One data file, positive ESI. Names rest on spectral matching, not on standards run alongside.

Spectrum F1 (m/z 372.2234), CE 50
70.065 <999>(C4H8N+) 84.081 <939>(C5H10N+) 127.087 <92>(C6H11N2O+) 129.103 <394>(C6H13N2O+) 180.024 <96> 187.107 <169>(C8H15N2O3+)
201.797 <88> 203.215 <105> 372.225 <126>(C16H30N5O5+ precursor)
Assignment: Ion C16H30N5O5+, likely [M+H]+ of C16H29N5O5; structure open. Class: Polypeptides. Retention time: 13.2 min.
Ranked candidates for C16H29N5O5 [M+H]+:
  CC(NC(=O)C1CCCN1C(=O)CNC(=O)C(N)CCCCN)C(=O)O (in silico), p=22%
  not listed, p=78%

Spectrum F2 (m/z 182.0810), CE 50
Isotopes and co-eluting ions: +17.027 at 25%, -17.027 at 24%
61.079 <237> 66.884 <201> 91.054 <371>(C7H7+) 95.049 <247>(C6H7O+) 109.076 <210> 119.049 <591>(C8H7O+)
123.044 <657>(C7H7O2+) 136.076 <999>(C8H10NO+) 138.018 <185> 147.044 <209>(C9H7O2+) 165.054 <226>(C9H9O3+)
Assignment: C9H11NO3, seen as [M+H]+. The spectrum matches Tyrosine, NC(Cc1ccc(O)cc1)C(=O)O (MSI level 2). Belongs to Organic acids and derivatives > Carboxylic acids and derivatives. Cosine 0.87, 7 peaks. Retention time: 13.2 min.

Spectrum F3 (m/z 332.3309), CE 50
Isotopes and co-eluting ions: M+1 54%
58.065 <348>(C3H8N+) 84.081 <53>(C5H10N+) 91.054 <999>(C7H7+) 100.042 <22> 240.268 <225>(C16H34N+) 332.331 <331>(C23H42N+ precursor)
Assignment: Composition C23H42N+; not identified further. Class: Benzene and substituted derivatives. Retention time: 13.2 min.

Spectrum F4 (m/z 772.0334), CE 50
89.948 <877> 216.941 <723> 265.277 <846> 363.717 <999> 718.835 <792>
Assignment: Unknown. Retention time: 13.2 min.

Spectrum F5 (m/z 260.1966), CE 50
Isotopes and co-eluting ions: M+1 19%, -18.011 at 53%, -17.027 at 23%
56.049 <43>(C3H6N+) 69.070 <35> 84.081 <999>(C5H10N+) 86.096 <198>(C5H12N+) 129.102 <106>(C6H13N2O+) 130.086 <151>(C6H12NO2+)
141.073 <39> 147.113 <91>(C6H15N2O2+) 243.173 <45> 260.198 <54>(C12H26N3O3+ precursor)
Assignment: Putatively H-Lys-Leu-OH (C12H25N3O3, [M+H]+): NC(CCCCN)C(=O)NC(CC(C)C)C(=O)O Ambiguous: Lysyl-Isoleucine (CCC(C)C(NC(=O)C(N)CCCCN)C(=O)O) fits too. Class: Carboxylic acids and derivatives. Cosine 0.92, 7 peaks. Retention time: 13.2 min.

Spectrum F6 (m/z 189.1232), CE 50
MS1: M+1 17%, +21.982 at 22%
43.997 <205> 44.049 <461>(C2H6N+) 72.081 <313>(C4H10N+) 86.096 <999>(C5H12N+)
Assignment: Composition C8H17N2O3+; not identified further. Class: Carboxylic acids and derivatives. Possibly formed in the source. Retention time: 13.3 min.

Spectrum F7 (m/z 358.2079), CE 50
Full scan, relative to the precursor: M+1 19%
55.901 <28> 70.065 <999>(C4H8N+) 84.081 <218>(C5H10N+) 87.055 <42>(C3H7N2O+) 127.087 <107>(C6H11N2O+) 129.102 <137>(C6H13N2O+)
130.086 <56>(C6H12NO2+) 147.113 <96>(C6H15N2O2+) 184.840 <28> 226.157 <55> 244.165 <138>(C11H22N3O3+) 338.023 <39>
358.209 <91>(C15H28N5O5+ precursor)
Assignment: Ion C15H28N5O5+, likely [M+H]+ of C15H27N5O5; structure open. Class: Polypeptides. Retention time: 13.2 min.

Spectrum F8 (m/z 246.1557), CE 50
56.049 <25> 70.065 <28> 72.081 <80>(C4H10N+) 84.081 <999>(C5H10N+) 129.102 <49>(C6H13N2O+) 130.086 <52>(C6H12NO2+)
147.113 <68>(C6H15N2O2+) 229.154 <33>
Assignment: Ion C9H20N5O3+, likely [M+H]+ of C9H19N5O3; structure open. Class: Carboxylic acids and derivatives. Retention time: 13.2 min.

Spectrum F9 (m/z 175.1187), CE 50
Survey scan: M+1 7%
60.056 <352> 70.065 <999>(C4H8N+) 71.049 <25>(C4H7O+) 72.081 <45>(C4H10N+) 112.087 <25>(C5H10N3+) 116.070 <206>(C5H10NO2+)
130.097 <96>(C5H12N3O+) 158.092 <43>(C6H12N3O2+) 175.119 <134>(C6H15N4O2+ precursor)
Assignment: [M+H]+ of Arginine (C6H14N4O2); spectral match. N=C(N)NCCCC(N)C(=O)O. Class: Organic acids and derivatives > Carboxylic acids and derivatives. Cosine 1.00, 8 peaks. Retention time: 13.2 min.

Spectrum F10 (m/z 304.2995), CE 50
56.049 <37> 58.065 <301>(C3H8N+) 70.065 <52>(C4H8N+) 91.054 <999>(C7H7+) 95.060 <39> 110.071 <73>
111.075 <54> 212.237 <222>(C14H30N+) 258.301 <31> 287.727 <31> 304.301 <282>(C21H38N+ precursor)
Assignment: Composition C21H38N+; not identified further. Class: Benzene and substituted derivatives. Retention time: 13.2 min.

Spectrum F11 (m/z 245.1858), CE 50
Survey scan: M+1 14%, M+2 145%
69.070 <68>(C5H9+) 70.065 <335>(C4H8N+) 71.069 <86> 84.081 <776>(C5H10N+) 85.078 <52> 85.084 <377>
86.096 <999>(C5H12N+) 120.082 <48> 147.112 <43>(C6H15N2O2+)
Assignment: Ion C12H25N2O3+, likely [M+H]+ of C12H24N2O3; structure open. Class: Carboxylic acids and derivatives. Retention time: 13.2 min.

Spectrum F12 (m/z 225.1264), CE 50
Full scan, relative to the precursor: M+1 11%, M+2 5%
58.065 <999>(C3H8N+) 84.044 <25> 86.096 <30> 123.011 <68>(C3H7O3S+) 168.069 <581>(C5H14NO3S+) 225.127 <276>(C8H21N2O3S+ precursor)
Assignment: Composition C8H21N2O3S+; not identified further. Class: Organic sulfonic acids and derivatives. Retention time: 13.3 min.
Ranked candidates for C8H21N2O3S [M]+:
  3-aminopropyl-dimethyl-(3-sulfopropyl)azanium, C[N+](C)(CCCN)CCCS(=O)(=O)O, p=30%
  not listed, p=70%

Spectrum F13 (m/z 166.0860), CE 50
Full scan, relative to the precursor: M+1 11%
79.054 <25>(C6H7+) 93.070 <31>(C7H9+) 103.054 <127>(C8H7+) 107.049 <31>(C7H7O+) 120.081 <999>(C8H10N+) 131.050 <20>(C9H7O+)
Assignment: [M+H]+, C9H11NO2, NC(Cc1ccccc1)C(=O)O, Phenylalanine [level 2]. Compound class: Organic acids and derivatives / Carboxylic acids and derivatives. Retention time: 13.2 min.

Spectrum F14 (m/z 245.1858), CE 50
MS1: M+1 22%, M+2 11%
69.070 <71>(C5H9+) 70.065 <348>(C4H8N+) 71.068 <100> 76.986 <40> 84.081 <704>(C5H10N+) 85.078 <67>
85.084 <402> 86.096 <999>(C5H12N+)
Assignment: Ion C12H25N2O3+, likely [M+H]+ of C12H24N2O3; structure open. Class: Carboxylic acids and derivatives. Retention time: 13.3 min.

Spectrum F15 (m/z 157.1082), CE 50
43.029 <127> 57.988 <119> 60.056 <231> 65.060 <126> 70.065 <999>(C4H8N+) 110.072 <127>(C5H8N3+)
111.075 <366> 112.087 <284>(C5H10N3+) 157.108 <137>(C6H13N4O+ precursor)
Assignment: Composition C6H13N4O+; not identified further. Class: Carboxylic acids and derivatives. Retention time: 13.2 min.
Ranked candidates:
  Arginine, NC(N)=NCCCC(N)C(=O)O as [M+H-H2O]+, p=30%
  2-(2-oxopiperidin-3-yl)guanidine, NC(N)=NC1CCCNC1=O as [M+H]+, p=6%
  3-amino-2-oxopiperidine-1-carboximidamide, N=C(N)N1CCCC(N)C1=O as [M+H]+, p=6%
  not listed, p=58%

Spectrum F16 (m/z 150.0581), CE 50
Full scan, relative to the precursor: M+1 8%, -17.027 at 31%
45.930 <40> 56.049 <999>(C3H6N+) 61.011 <711>(C2H5S+) 74.023 <63> 87.027 <69> 102.055 <72>(C4H8NO2+)
104.053 <391>(C4H10NS+) 133.031 <272>(C5H9O2S+)
Assignment: Level 2: Methionine | C5H11NO2S | [M+H]+ | O=C(O)C(N)CCSC. Class: Organic acids and derivatives > Carboxylic acids and derivatives. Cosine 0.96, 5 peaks. Retention time: 13.3 min.

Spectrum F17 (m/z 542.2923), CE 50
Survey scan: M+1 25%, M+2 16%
70.065 <999>(C4H8N+) 84.081 <315>(C5H10N+) 86.060 <675>(C4H8NO+) 101.071 <131>(C4H9N2O+) 127.087 <227>(C6H11N2O+) 129.102 <167>(C6H13N2O+)
130.086 <121>(C6H12NO2+) 143.082 <191>(C6H11N2O2+) 147.112 <148>(C6H15N2O2+) 171.077 <216>(C7H11N2O3+) 244.166 <401>(C11H22N3O3+) 301.190 <142>(C18H25N2O2+)
414.234 <525>(C18H32N5O6+) 542.292 <165>(C23H40N7O8+ precursor)
Assignment: Ion C23H40N7O8+, likely [M+H]+ of C23H39N7O8; structure open. Class: Polypeptides. Retention time: 13.3 min.
Ranked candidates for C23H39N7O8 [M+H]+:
  CC(NC(=O)CN)C(=O)N1CC(O)CC1C(=O)NCC(=O)N1CCCC1C(=O)NC(CCCCN)C(=O)O (in silico), p=12%
  not listed, p=88%

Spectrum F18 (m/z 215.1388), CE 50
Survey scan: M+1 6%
70.065 <999>(C4H8N+) 72.081 <25> 215.139 <34>(C10H19N2O3+ precursor)
Assignment: Composition C10H19N2O3+; not identified further. Class: Carboxylic acids and derivatives. Possibly formed in the source. Retention time: 13.2 min.

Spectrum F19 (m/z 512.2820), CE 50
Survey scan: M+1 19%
84.081 <755>(C5H10N+) 86.096 <142>(C5H12N+) 110.071 <999>(C5H8N3+) 129.102 <595>(C6H13N2O+) 156.077 <839>(C6H10N3O2+) 226.120 <120>(C12H18O4+•)
244.130 <127> 269.163 <110> 278.343 <95> 314.988 <81> 444.435 <89>
Assignment: Ion C22H38N7O7+, likely [M+H]+ of C22H37N7O7; structure open. Class: Polypeptides. Retention time: 13.2 min.

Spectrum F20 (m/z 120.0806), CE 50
42.034 <18> 56.049 <159>(C3H6N+) 74.060 <130> 77.038 <32>(C6H5+) 91.054 <73>(C7H7+) 93.070 <92>(C7H9+)
95.049 <18> 102.055 <25> 103.054 <505>(C8H7+) 105.044 <22> 115.894 <12> 120.081 <999>(C8H10N+ precursor)
Assignment: Composition C8H10N+; not identified further. Possibly formed in the source. Retention time: 13.2 min.

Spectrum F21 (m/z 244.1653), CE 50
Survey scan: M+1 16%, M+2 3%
56.049 <22>(C3H6N+) 70.065 <300>(C4H8N+) 84.081 <999>(C5H10N+) 101.107 <43>(C5H13N2+) 116.071 <59>(C5H10NO2+) 129.102 <43>(C6H13N2O+)
130.086 <42>(C6H12NO2+) 147.113 <54>(C6H15N2O2+) 209.128 <20>(C11H17N2O2+) 244.166 <28>(C11H22N3O3+ precursor)
Assignment: Level 3: C11H21N3O3 | [M+H]+ | Lysylproline or isomer | NCCCCC(N)C(=O)N1CCCC1C(=O)O. Belongs to Carboxylic acids and derivatives. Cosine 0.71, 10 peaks. Possibly an in-source product of F17. Retention time: 13.2 min.

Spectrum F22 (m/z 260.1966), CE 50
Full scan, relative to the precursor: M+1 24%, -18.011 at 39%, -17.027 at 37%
69.070 <35> 84.081 <999>(C5H10N+) 86.096 <217>(C5H12N+) 129.102 <100>(C6H13N2O+) 130.086 <140>(C6H12NO2+) 141.905 <30>
147.113 <138>(C6H15N2O2+) 152.991 <31>
Assignment: C12H25N3O3, seen as [M+H]+. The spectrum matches H-Lys-Leu-OH, CC(C)CC(NC(=O)C(N)CCCCN)C(=O)O (MSI level 2). Could also be Lysyl-Isoleucine (CCC(C)C(NC(=O)C(N)CCCCN)C(=O)O). Belongs to Organic acids and derivatives / Carboxylic acids and derivatives. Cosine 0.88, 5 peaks. Retention time: 13.3 min.

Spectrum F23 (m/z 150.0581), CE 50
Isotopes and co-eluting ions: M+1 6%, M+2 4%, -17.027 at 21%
56.049 <999>(C3H6N+) 61.011 <789>(C2H5S+) 74.024 <78>(C2H4NO2+) 87.026 <109>(C4H7S+) 102.055 <109>(C4H8NO2+) 104.053 <324>(C4H10NS+)
133.031 <200>(C5H9O2S+)
Assignment: Level 2: Methionine | C5H11NO2S | [M+H]+ | CSCCC(N)C(=O)O. Belongs to Organic acids and derivatives / Carboxylic acids and derivatives. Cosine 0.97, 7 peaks. Retention time: 13.2 min.

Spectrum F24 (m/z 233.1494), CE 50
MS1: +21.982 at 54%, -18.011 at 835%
74.060 <999>(C3H8NO+) 86.097 <555>(C5H12N+) 92.943 <194> 123.039 <172>(C2H7N2O4+)
Assignment: Ion C10H21N2O4+, likely [M+H]+ of C10H20N2O4; structure open. Class: Carboxylic acids and derivatives. Retention time: 13.2 min.
Ranked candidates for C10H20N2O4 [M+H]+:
  2-[(3-amino-2-hydroxybutanoyl)amino]-4-methylpentanoic acid, CC(C)CC(NC(=O)C(O)C(C)N)C(=O)O, p=7%
  Thr-Ile, CCC(C)C(NC(=O)C(N)C(C)O)C(=O)O, p=4%
  not listed, p=89%

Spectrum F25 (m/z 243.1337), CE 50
58.065 <115>(C3H8N+) 70.065 <294>(C4H8N+) 79.012 <113> 84.044 <97>(C4H6NO+) 84.081 <999>(C5H10N+) 86.096 <169>(C5H12N+)
98.060 <203>(C5H8NO+) 98.097 <597>(C6H12N+) 127.050 <92>(C5H7N2O2+) 198.241 <112>
Assignment: Composition C11H19N2O4+; not identified further. Retention time: 13.2 min.

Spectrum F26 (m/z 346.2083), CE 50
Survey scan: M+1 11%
84.081 <999>(C5H10N+) 101.071 <172>(C4H9N2O+) 101.108 <55>(C5H13N2+) 129.066 <282>(C5H9N2O2+) 129.102 <482>(C6H13N2O+) 130.086 <439>(C6H12NO2+)
147.113 <387>(C6H15N2O2+) 155.081 <53>(C7H11N2O2+) 155.938 <55> 218.150 <130>(C9H20N3O3+) 275.171 <145>(C11H23N4O4+) 346.206 <80>(C14H28N5O5+ precursor)
Assignment: Ion C14H28N5O5+, likely [M+H]+ of C14H27N5O5; structure open. Class: Polypeptides. Retention time: 13.2 min.
Ranked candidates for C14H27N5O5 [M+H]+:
  CC(N)C(=O)NCC(=O)NC(C)C(=O)NC(CCCCN)C(=O)O (in silico), p=18%
  not listed, p=82%

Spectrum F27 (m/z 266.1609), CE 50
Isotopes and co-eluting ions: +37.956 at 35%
84.081 <426>(C5H10N+) 110.071 <999>(C5H8N3+) 129.103 <145>(C6H13N2O+) 249.135 <424>(C12H17N4O2+)
Assignment: Composition C12H20N5O2+; not identified further. Class: Carboxylic acids and derivatives. Retention time: 13.2 min.

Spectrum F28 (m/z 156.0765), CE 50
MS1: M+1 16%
68.049 <34>(C4H6N+) 81.045 <23>(C4H5N2+) 82.053 <29> 83.060 <137>(C4H7N2+) 93.045 <93>(C5H5N2+) 95.060 <88>(C5H7N2+)
110.071 <999>(C5H8N3+ histidine immonium) 156.077 <84>(C6H10N3O2+ precursor)
Assignment: [M+H]+, C6H9N3O2, NC(Cc1cnc[nH]1)C(=O)O, histidine [level 2]. Class: Organic acids and derivatives > Carboxylic acids and derivatives. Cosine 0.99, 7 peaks. Retention time: 13.2 min.

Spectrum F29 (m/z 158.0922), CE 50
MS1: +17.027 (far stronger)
56.050 <290>(C3H6N+) 70.065 <999>(C4H8N+) 75.975 <179> 112.087 <800>(C5H10N3+) 112.112 <564> 130.086 <192>
138.093 <209> 141.065 <220>(C6H9N2O2+) 158.092 <776>(C6H12N3O2+ precursor)
Assignment: Composition C6H12N3O2+; not identified further. Class: Carboxylic acids and derivatives. Possibly formed in the source. Retention time: 13.2 min.

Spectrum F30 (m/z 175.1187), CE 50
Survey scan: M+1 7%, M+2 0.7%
60.056 <335> 70.065 <999>(C4H8N+) 71.049 <23>(C4H7O+) 72.081 <47>(C4H10N+) 112.087 <34>(C5H10N3+) 116.071 <187>(C5H10NO2+)
130.097 <87>(C5H12N3O+) 158.092 <42>(C6H12N3O2+) 175.119 <138>(C6H15N4O2+ precursor)
Assignment: C6H14N4O2, seen as [M+H]+. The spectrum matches Arginine, N=C(N)NCCCC(N)C(=O)O (MSI level 2). Belongs to Organic acids and derivatives > Carboxylic acids and derivatives. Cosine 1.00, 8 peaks. Retention time: 13.3 min.

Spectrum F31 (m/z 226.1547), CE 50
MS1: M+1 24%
58.062 <143> 58.065 <856>(C3H8N+) 59.068 <324> 70.065 <932>(C4H8N+) 84.081 <543>(C5H10N+) 121.837 <140>
125.071 <861>(C6H9N2O+) 125.081 <161> 129.102 <238>(C6H13N2O+) 168.069 <273> 169.073 <288> 209.128 <999>(C11H17N2O2+)
226.155 <340>(C11H20N3O2+ precursor)
Assignment: Ion C11H20N3O2+, likely [M+H]+ of C11H19N3O2; structure open. Retention time: 13.2 min.
Ranked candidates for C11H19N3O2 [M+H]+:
  NCCCCC1NC(=O)C2CCCN2C1=O, p=45%
  not listed, p=55%

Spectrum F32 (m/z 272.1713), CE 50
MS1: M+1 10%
60.055 <103> 70.065 <999>(C4H8N+) 98.060 <42>(C5H8NO+) 112.087 <96>(C5H10N3+) 116.070 <118>(C5H10NO2+) 158.093 <31>
175.119 <134>(C6H15N4O2+) 195.114 <22> 213.124 <57>(C10H17N2O3+) 255.146 <50> 272.172 <117>(C11H22N5O3+ precursor)
Assignment: Ion C11H22N5O3+, likely [M+H]+ of C11H21N5O3; structure open. Class: Carboxylic acids and derivatives. Retention time: 13.2 min.
Ranked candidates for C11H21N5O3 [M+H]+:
  NC(N)=NCCCC(N)C(=O)N1CCCC1C(=O)O, p=40%
  Prolylarginine, N=C(N)NCCCC(NC(=O)C1CCCN1)C(=O)O, p=7%
  not listed, p=53%

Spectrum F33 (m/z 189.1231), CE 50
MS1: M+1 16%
44.049 <320>(C2H6N+) 58.065 <162>(C3H8N+) 68.091 <156> 72.081 <567>(C4H10N+) 86.096 <999>(C5H12N+)
Assignment: Composition C8H17N2O3+; not identified further. Class: Carboxylic acids and derivatives. Possibly formed in the source. Retention time: 13.2 min.

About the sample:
Sample origin: Escherichia coli
Acquired on: Thermo Orbitrap Exploris 240
Strain: clinical isolate
Treatment: untreated growth control
Time: 4 h
Material: culture supernatant
Project: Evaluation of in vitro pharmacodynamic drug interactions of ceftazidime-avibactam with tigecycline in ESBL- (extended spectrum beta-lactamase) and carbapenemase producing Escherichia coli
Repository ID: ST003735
